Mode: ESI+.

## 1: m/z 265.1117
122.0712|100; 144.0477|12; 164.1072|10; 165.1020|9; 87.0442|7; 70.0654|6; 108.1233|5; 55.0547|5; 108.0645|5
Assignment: Ion formula C12H17N4OS+; adduct and structure open. Likely class: Diazines. (p = 0.99). It comes off at 46 s.

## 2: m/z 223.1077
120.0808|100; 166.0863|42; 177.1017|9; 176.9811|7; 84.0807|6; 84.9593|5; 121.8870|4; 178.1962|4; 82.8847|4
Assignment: [M+H]+ of C11H14N2O3: Glycyl-phenylalanine, NCC(=O)NC(Cc1ccccc1)C(=O)O, or an isomer much like it. Likely class: Carboxylic acids and derivatives. (p = 0.92). It comes off at 50 s.
Structure candidates for C11H14N2O3 [M+H]+, most likely first: Glycyl-phenylalanine, NCC(=O)NC(Cc1ccccc1)C(=O)O, p=92%; none of these, p=8%

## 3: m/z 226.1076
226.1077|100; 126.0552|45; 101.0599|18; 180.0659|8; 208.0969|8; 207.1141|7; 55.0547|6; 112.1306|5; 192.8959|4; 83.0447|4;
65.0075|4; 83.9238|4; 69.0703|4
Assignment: C11H16NO4+; most likely C11H15NO4 as [M+H]+. No structure assigned. (p = 0.90). It comes off at 51 s.
Structure candidates for C11H15NO4 [M+H]+, most likely first: 5-(3-hydroxy-2-methyl-4-oxo-1-pyridinyl)pentanoic acid, Cc1c(O)c(=O)ccn1CCCCC(=O)O, p=17%; Cc1cc(O)cc(=O)n1CCCCC(=O)O (in silico), p=6%; none of these, p=77%

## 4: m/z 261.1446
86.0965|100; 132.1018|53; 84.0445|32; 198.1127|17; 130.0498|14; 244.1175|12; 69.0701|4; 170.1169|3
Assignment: C11H20N2O5, seen as [M+H]+. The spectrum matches gamma-Glutamylleucine, CC(C)CC(NC(=O)CCC(N)C(=O)O)C(=O)O (MSI level 2). Stereochemistry is not determined. Class: Organic acids and derivatives > Carboxylic acids and derivatives. It comes off at 53 s.

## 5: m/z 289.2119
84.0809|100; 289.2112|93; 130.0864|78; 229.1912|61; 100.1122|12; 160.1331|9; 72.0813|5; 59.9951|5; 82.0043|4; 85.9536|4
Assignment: C14H29N2O4+; most likely C14H28N2O4 as [M+H]+. No structure assigned. Likely class: Carboxylic acids and derivatives. (p = 0.96). It comes off at 64 s.

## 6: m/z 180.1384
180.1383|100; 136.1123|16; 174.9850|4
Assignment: Ion formula C11H18NO+; adduct and structure open. (p = 0.99). It comes off at 65 s.

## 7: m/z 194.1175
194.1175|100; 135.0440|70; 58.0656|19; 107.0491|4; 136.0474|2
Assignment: C11H16NO2+; most likely C11H16NO2 as [M]+. No structure assigned. (p = 0.88). It comes off at 67 s.
Structure candidates for C11H16NO2 [M]+, most likely first: (4-carboxyphenyl)methyl-trimethylazanium, C[N+](C)(C)Cc1ccc(C(=O)O)cc1, p=50%; (3-carboxyphenyl)methyl-trimethylazanium, C[N+](C)(C)Cc1cccc(C(=O)O)c1, p=6%; none of these, p=44%

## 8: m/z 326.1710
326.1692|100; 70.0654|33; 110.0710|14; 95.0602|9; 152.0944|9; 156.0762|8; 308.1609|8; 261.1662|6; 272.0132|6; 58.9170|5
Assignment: C15H24N3O5+; most likely C15H23N3O5 as [M+H]+. No structure assigned. Likely class: Carboxylic acids and derivatives. (p = 0.83). It comes off at 77 s.
Structure candidates for C15H23N3O5 [M+H]+, most likely first: O=C(O)CCCCCCCC(=O)NC(Cc1cnc[nH]1)C(=O)O (in silico), p=18%; none of these, p=82%

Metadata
Organism or sample type: Mus musculus
Acquired on: Q Exactive
Latitude and longitude as deposited: 42.06 N, 87.67 W
Treatment: MV
Time: necropsy
Method: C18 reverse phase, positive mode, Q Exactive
Sleep: sleep deprivation
Material: stool
Strain: C57BL/6N
Extract: methanol-water (1:1)
Dataset: ONR Primary - Stool
